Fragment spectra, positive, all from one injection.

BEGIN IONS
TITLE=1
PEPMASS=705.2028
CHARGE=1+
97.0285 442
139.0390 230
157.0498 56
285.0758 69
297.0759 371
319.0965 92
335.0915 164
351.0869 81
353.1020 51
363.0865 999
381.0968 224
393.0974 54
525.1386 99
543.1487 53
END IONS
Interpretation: [M+H]+ of C33H36O17; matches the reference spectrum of C1(CO)OC(Oc2ccc(-c3cc(=O)c4c(OC)c(C5OCC(OC(C)=O)C(OC(C)=O)C5OC(C)=O)c(O)cc4o3)cc2)C(O)C(O)C1O. A positional isomer or stereoisomer could give the same spectrum. Retention 236 s.
Peak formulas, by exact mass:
- 97.0285 = C5H5O2+
- 139.0390 = C7H7O3+
- 157.0498 = C7H9O4+
- 285.0758 = C16H13O5+
- 297.0759 = C17H13O5+
- 319.0965 = C20H15O4+
- 335.0915 = C20H15O5+
- 351.0869 = C20H15O6+
- 353.1020 = C20H17O6+
- 363.0865 = C21H15O6+
- 381.0968 = C21H17O7+
- 393.0974 = C22H17O7+
- 525.1386 = C27H25O11+
- 543.1487 = C27H27O12+

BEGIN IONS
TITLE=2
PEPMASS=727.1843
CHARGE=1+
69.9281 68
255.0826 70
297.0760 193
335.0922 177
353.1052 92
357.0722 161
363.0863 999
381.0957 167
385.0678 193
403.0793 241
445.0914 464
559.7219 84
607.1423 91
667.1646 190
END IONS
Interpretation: [M+Na]+ of C33H36O17; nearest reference COc1c(C2OCC(OC(C)=O)C(OC(C)=O)C2OC(C)=O)c(O)cc2oc(-c3ccc(OC4OC(CO)C(O)C(O)C4O)cc3)cc(=O)c12, or a close isomer. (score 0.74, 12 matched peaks). Retention 237 s.
Peak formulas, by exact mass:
- 297.0760 = C17H13O5+
- 335.0922 = C20H15O5+
- 353.1052 = C11H22NaO11+
- 357.0722 = C20H14NaO5+
- 363.0863 = C21H15O6+
- 385.0678 = C21H14NaO6+
- 403.0793 = C21H16NaO7+
- 445.0914 = C25H17O8+
- 607.1423 = C29H28NaO13+
- 667.1646 = C31H32NaO15+ loss of C2H4O2

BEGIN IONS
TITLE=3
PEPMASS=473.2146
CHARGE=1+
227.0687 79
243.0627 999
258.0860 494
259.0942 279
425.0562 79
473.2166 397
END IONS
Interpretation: The ion is C24H34NaO8+. Retention 258 s.
Peak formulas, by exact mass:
- 227.0687 = C12H12NaO3+
- 243.0627 = C12H12NaO4+
- 258.0860 = C13H15NaO4+•
- 259.0942 = C13H16NaO4+
- 473.2166 = C24H34NaO8+ precursor
Possible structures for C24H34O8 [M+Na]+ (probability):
- Luminacin D, CCCC(C(=O)c1cc(CC(C)C)c(O)c(C=O)c1O)C1CC(O)C2(OC2CC)C(O)O1 0.17
- other 0.83

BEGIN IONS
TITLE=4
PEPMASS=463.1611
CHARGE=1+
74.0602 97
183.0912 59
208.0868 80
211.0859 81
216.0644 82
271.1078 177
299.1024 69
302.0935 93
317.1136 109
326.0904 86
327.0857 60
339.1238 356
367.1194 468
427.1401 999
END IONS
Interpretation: Likely formula C24H22N4O6 ([M+H]+, ion C24H23N4O6+). Retention 259 s.
Peak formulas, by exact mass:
- 74.0602 = C3H8NO+
- 183.0912 = C12H11N2+
- 208.0868 = C13H10N3+
- 211.0859 = C13H11N2O+
- 271.1078 = C15H15N2O3+
- 299.1024 = C16H15N2O4+
- 317.1136 = C16H17N2O5+
- 327.0857 = C18H15O6+
- 367.1194 = C22H15N4O2+ loss of C2H8O4
- 427.1401 = C24H19N4O4+ loss of 2 H2O

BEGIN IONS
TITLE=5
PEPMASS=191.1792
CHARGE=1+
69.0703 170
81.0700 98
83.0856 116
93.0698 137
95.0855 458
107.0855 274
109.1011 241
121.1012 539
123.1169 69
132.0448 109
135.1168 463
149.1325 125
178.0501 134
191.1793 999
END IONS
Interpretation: The ion is C14H23+. Retention 262 s.
Peak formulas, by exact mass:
- 69.0703 = C5H9+
- 81.0700 = C6H9+
- 83.0856 = C6H11+
- 93.0698 = C7H9+ loss of C7H14
- 95.0855 = C7H11+ loss of C7H12
- 107.0855 = C8H11+ loss of C6H12
- 109.1011 = C8H13+ loss of C6H10
- 121.1012 = C9H13+ loss of C5H10
- 123.1169 = C9H15+ loss of C5H8
- 135.1168 = C10H15+ loss of C4H8
- 149.1325 = C11H17+ loss of C3H6
- 191.1793 = C14H23+ precursor

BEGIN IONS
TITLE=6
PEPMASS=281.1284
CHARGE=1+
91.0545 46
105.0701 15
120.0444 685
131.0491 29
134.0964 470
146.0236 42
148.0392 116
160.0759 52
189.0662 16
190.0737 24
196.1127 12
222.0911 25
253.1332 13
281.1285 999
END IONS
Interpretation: Level 2: cyclopeptine | C17H16N2O2 | [M+H]+ | CN1C(=O)c2ccccc2N=C(O)C1Cc1ccccc1 No standard was run, so an isomer is possible. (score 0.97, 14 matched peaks). Retention 265 s.
Peak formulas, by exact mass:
- 91.0545 = C7H7+ benzyl/tropylium
- 120.0444 = C7H6NO+
- 131.0491 = C9H7O+
- 134.0964 = C9H12N+
- 148.0392 = C8H6NO2+
- 160.0759 = C10H10NO+
- 189.0662 = C10H9N2O2+ loss of C7H8
- 196.1127 = C14H14N+ loss of C3H3NO2
- 222.0911 = C15H12NO+ loss of C2H5NO
- 281.1285 = C17H17N2O2+ precursor

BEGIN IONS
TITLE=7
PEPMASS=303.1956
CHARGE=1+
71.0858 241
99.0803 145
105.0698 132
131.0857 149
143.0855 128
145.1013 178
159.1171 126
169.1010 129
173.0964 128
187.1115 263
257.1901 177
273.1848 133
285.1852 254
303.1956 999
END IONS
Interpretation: The ion is C19H27O3+. Retention 265 s.
Peak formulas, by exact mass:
- 71.0858 = C5H11+
- 99.0803 = C6H11O+
- 105.0698 = C8H9+
- 131.0857 = C10H11+
- 143.0855 = C11H11+
- 145.1013 = C11H13+
- 159.1171 = C12H15+
- 169.1010 = C13H13+
- 173.0964 = C12H13O+
- 187.1115 = C13H15O+
- 257.1901 = C18H25O+ loss of CH2O2
- 273.1848 = C18H25O2+ loss of CH2O
- 285.1852 = C19H25O2+ loss of H2O
- 303.1956 = C19H27O3+ precursor
Possible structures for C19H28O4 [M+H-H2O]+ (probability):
- CCCCCC(=O)C=CC1=C(CCCCCC(=O)O)C(=O)CC1 (in silico) 0.16
- CCCCC(O)C#CC1=C(CCCCCCC(=O)O)C(=O)CC1 0.05
- other 0.79

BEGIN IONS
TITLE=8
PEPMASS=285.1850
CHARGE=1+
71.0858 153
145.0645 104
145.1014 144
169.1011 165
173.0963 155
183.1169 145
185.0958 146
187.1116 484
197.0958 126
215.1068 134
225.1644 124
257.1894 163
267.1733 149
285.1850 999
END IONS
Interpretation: The ion is C19H25O2+. May be an in-source fragment of scan 7. Retention 266 s.
Peak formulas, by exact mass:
- 71.0858 = C5H11+
- 145.0645 = C10H9O+
- 145.1014 = C11H13+
- 169.1011 = C13H13+
- 173.0963 = C12H13O+
- 183.1169 = C14H15+
- 185.0958 = C13H13O+
- 187.1116 = C13H15O+ loss of C6H10O
- 197.0958 = C14H13O+ loss of C5H12O
- 215.1068 = C14H15O2+ loss of C5H10
- 225.1644 = C17H21+ loss of C2H4O2
- 257.1894 = C18H25O+ loss of CO
- 285.1850 = C19H25O2+ precursor

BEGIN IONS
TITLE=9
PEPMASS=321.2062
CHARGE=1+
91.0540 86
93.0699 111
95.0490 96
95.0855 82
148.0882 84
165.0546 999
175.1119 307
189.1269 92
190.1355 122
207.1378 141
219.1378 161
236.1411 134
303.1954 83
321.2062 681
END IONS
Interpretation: The ion is C19H29O4+. Retention 266 s.
Peak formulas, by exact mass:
- 91.0540 = C7H7+
- 93.0699 = C7H9+
- 95.0490 = C6H7O+
- 95.0855 = C7H11+
- 165.0546 = C9H9O3+
- 175.1119 = C12H15O+
- 189.1269 = C13H17O+
- 190.1355 = C13H18O+•
- 207.1378 = C13H19O2+
- 219.1378 = C14H19O2+
- 236.1411 = C14H20O3+•
- 303.1954 = C19H27O3+ loss of H2O
- 321.2062 = C19H29O4+ precursor

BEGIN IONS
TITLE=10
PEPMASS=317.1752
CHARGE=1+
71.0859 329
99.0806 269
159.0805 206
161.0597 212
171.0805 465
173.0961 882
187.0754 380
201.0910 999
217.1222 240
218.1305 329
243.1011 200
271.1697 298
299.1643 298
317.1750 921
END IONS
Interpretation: The ion is C19H25O4+. Retention 284 s.
Peak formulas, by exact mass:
- 71.0859 = C5H11+
- 99.0806 = C6H11O+
- 159.0805 = C11H11O+
- 161.0597 = C10H9O2+
- 171.0805 = C12H11O+
- 173.0961 = C12H13O+
- 187.0754 = C12H11O2+
- 201.0910 = C13H13O2+
- 217.1222 = C14H17O2+
- 218.1305 = C14H18O2+•
- 243.1011 = C15H15O3+ loss of C4H10O
- 271.1697 = C18H23O2+ loss of CH2O2
- 299.1643 = C19H23O3+ loss of H2O
- 317.1750 = C19H25O4+ precursor

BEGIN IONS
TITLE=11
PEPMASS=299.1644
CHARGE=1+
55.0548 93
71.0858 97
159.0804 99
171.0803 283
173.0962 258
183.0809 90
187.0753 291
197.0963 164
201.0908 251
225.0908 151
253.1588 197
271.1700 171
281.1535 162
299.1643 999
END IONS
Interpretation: The ion is C19H23O3+. Possibly an in-source product of scan 10. Retention 285 s.
Peak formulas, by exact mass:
- 55.0548 = C4H7+
- 71.0858 = C5H11+
- 159.0804 = C11H11O+
- 171.0803 = C12H11O+
- 173.0962 = C12H13O+
- 183.0809 = C13H11O+
- 187.0753 = C12H11O2+
- 197.0963 = C14H13O+
- 201.0908 = C13H13O2+ loss of C6H10O
- 225.0908 = C15H13O2+ loss of C4H10O
- 253.1588 = C18H21O+ loss of CH2O2
- 271.1700 = C18H23O2+ loss of CO
- 281.1535 = C19H21O2+ loss of H2O
- 299.1643 = C19H23O3+ precursor

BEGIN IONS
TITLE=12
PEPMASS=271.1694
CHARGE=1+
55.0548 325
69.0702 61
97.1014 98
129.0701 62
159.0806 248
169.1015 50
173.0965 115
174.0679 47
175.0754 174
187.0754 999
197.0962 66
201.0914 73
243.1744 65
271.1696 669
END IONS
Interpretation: The ion is C18H23O2+. Retention 285 s.
Peak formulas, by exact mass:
- 55.0548 = C4H7+
- 69.0702 = C5H9+
- 97.1014 = C7H13+
- 129.0701 = C10H9+
- 159.0806 = C11H11O+
- 169.1015 = C13H13+
- 173.0965 = C12H13O+ loss of C6H10O
- 175.0754 = C11H11O2+ loss of C7H12
- 187.0754 = C12H11O2+ loss of C6H12
- 197.0962 = C14H13O+ loss of C4H10O
- 201.0914 = C13H13O2+ loss of C5H10
- 243.1744 = C17H23O+ loss of CO
- 271.1696 = C18H23O2+ precursor

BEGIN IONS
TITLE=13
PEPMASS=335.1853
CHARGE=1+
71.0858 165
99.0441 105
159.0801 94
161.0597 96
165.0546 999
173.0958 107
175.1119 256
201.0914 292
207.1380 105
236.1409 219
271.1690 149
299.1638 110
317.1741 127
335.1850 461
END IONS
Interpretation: The ion is C19H27O5+. Retention 286 s.
Peak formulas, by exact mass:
- 71.0858 = C5H11+
- 99.0441 = C5H7O2+
- 159.0801 = C11H11O+
- 161.0597 = C10H9O2+
- 165.0546 = C9H9O3+
- 173.0958 = C12H13O+
- 175.1119 = C12H15O+
- 201.0914 = C13H13O2+
- 207.1380 = C13H19O2+
- 236.1409 = C14H20O3+•
- 271.1690 = C18H23O2+ loss of CH2O2 + H2O
- 299.1638 = C19H23O3+ loss of 2 H2O
- 317.1741 = C19H25O4+ loss of H2O
- 335.1850 = C19H27O5+ precursor

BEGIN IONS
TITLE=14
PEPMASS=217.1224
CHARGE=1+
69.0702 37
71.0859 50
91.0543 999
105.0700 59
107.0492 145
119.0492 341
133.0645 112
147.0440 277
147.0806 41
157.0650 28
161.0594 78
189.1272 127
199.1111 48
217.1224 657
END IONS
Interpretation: The ion is C14H17O2+. Retention 286 s.
Peak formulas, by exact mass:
- 71.0859 = C5H11+
- 91.0543 = C7H7+
- 105.0700 = C8H9+
- 107.0492 = C7H7O+
- 119.0492 = C8H7O+ loss of C6H10O
- 133.0645 = C9H9O+ loss of C5H8O
- 147.0440 = C9H7O2+ loss of C5H10
- 147.0806 = C10H11O+ loss of C4H6O
- 161.0594 = C10H9O2+ loss of C4H8
- 189.1272 = C13H17O+ loss of CO
- 199.1111 = C14H15O+ loss of H2O
- 217.1224 = C14H17O2+ precursor

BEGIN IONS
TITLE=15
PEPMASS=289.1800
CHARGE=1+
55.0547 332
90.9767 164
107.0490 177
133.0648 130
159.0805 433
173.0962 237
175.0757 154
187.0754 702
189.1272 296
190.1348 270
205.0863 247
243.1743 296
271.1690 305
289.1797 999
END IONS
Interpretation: The ion is C18H25O3+. Retention 287 s.
Peak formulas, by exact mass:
- 55.0547 = C4H7+
- 107.0490 = C7H7O+
- 133.0648 = C9H9O+
- 159.0805 = C11H11O+
- 173.0962 = C12H13O+
- 175.0757 = C11H11O2+
- 187.0754 = C12H11O2+
- 189.1272 = C13H17O+
- 190.1348 = C13H18O+•
- 205.0863 = C12H13O3+ loss of C6H12
- 243.1743 = C17H23O+ loss of CH2O2
- 271.1690 = C18H23O2+ loss of H2O
- 289.1797 = C18H25O3+ precursor

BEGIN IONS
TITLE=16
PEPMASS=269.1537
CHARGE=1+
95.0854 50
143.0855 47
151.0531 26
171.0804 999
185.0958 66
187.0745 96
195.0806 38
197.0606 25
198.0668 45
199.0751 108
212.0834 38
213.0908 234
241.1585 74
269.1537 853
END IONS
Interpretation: The ion is C18H21O2+. Retention 288 s.
Peak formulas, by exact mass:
- 95.0854 = C7H11+
- 143.0855 = C11H11+
- 171.0804 = C12H11O+ loss of C6H10O
- 185.0958 = C13H13O+ loss of C5H8O
- 187.0745 = C12H11O2+ loss of C6H10
- 199.0751 = C13H11O2+ loss of C5H10
- 213.0908 = C14H13O2+ loss of C4H8
- 241.1585 = C17H21O+ loss of CO
- 269.1537 = C18H21O2+ precursor

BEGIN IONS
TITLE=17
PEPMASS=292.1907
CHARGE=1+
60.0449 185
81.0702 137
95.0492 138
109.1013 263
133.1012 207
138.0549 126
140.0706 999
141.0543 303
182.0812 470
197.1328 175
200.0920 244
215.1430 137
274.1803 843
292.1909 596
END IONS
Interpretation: Best ion formula, uncertain: C17H26NO3+. Retention 288 s.
Peak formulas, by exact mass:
- 60.0449 = C2H6NO+
- 81.0702 = C6H9+
- 95.0492 = C6H7O+
- 109.1013 = C8H13+
- 133.1012 = C10H13+
- 138.0549 = C7H8NO2+
- 140.0706 = C7H10NO2+
- 141.0543 = C7H9O3+
- 182.0812 = C9H12NO3+
- 197.1328 = C15H17+ loss of C2H9NO3
- 215.1430 = C15H19O+ loss of C2H7NO2
- 274.1803 = C17H24NO2+ loss of H2O
- 292.1909 = C17H26NO3+ precursor
Possible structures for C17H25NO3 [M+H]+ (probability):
- CC=CC(C)=CC(C)C(=O)CCCC1CC(=O)NC(=O)C1 (in silico) 0.12
- other 0.88

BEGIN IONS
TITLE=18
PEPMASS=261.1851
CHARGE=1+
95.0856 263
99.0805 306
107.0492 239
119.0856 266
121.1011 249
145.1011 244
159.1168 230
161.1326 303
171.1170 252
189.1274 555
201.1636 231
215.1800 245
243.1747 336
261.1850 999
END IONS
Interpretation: The ion is C17H25O2+. Retention 289 s.
Peak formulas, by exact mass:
- 95.0856 = C7H11+
- 99.0805 = C6H11O+
- 107.0492 = C7H7O+
- 119.0856 = C9H11+
- 121.1011 = C9H13+
- 145.1011 = C11H13+
- 159.1168 = C12H15+
- 161.1326 = C12H17+
- 171.1170 = C13H15+ loss of C4H10O2
- 189.1274 = C13H17O+ loss of C4H8O
- 201.1636 = C15H21+ loss of C2H4O2
- 215.1800 = C16H23+ loss of CH2O2
- 243.1747 = C17H23O+ loss of H2O
- 261.1850 = C17H25O2+ precursor

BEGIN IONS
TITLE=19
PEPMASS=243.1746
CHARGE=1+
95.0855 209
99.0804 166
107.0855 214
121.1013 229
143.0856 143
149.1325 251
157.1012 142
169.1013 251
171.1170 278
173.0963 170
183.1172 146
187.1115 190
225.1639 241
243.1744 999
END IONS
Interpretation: The ion is C17H23O+. Possibly an in-source product of scan 15. Retention 289 s.
Peak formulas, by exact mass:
- 95.0855 = C7H11+
- 99.0804 = C6H11O+
- 107.0855 = C8H11+
- 121.1013 = C9H13+
- 143.0856 = C11H11+
- 149.1325 = C11H17+ loss of C6H6O
- 157.1012 = C12H13+ loss of C5H10O
- 169.1013 = C13H13+ loss of C4H10O
- 171.1170 = C13H15+ loss of C4H8O
- 173.0963 = C12H13O+ loss of C5H10
- 183.1172 = C14H15+ loss of C3H8O
- 187.1115 = C13H15O+ loss of C4H8
- 225.1639 = C17H21+ loss of H2O
- 243.1744 = C17H23O+ precursor

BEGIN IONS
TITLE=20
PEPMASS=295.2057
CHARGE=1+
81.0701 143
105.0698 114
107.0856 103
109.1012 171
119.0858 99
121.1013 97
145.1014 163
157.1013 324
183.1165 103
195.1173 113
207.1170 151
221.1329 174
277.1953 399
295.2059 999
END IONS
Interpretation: The ion is C21H27O+. Retention 290 s.
Peak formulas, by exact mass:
- 81.0701 = C6H9+
- 105.0698 = C8H9+
- 107.0856 = C8H11+
- 109.1012 = C8H13+
- 119.0858 = C9H11+
- 121.1013 = C9H13+
- 145.1014 = C11H13+
- 157.1013 = C12H13+
- 183.1165 = C14H15+
- 195.1173 = C15H15+
- 207.1170 = C16H15+ loss of C5H12O
- 221.1329 = C17H17+ loss of C4H10O
- 277.1953 = C21H25+ loss of H2O
- 295.2059 = C21H27O+ precursor

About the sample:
Mass spectrometer: Q Exactive
Preparation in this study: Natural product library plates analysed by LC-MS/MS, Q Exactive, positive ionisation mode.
Run details: method: Q Exactive, positive mode; material: natural product library plate
Title: NIH NPAC ACONN Natural Products - Q-Exactive - Positive
Tags: Natural Products
MassIVE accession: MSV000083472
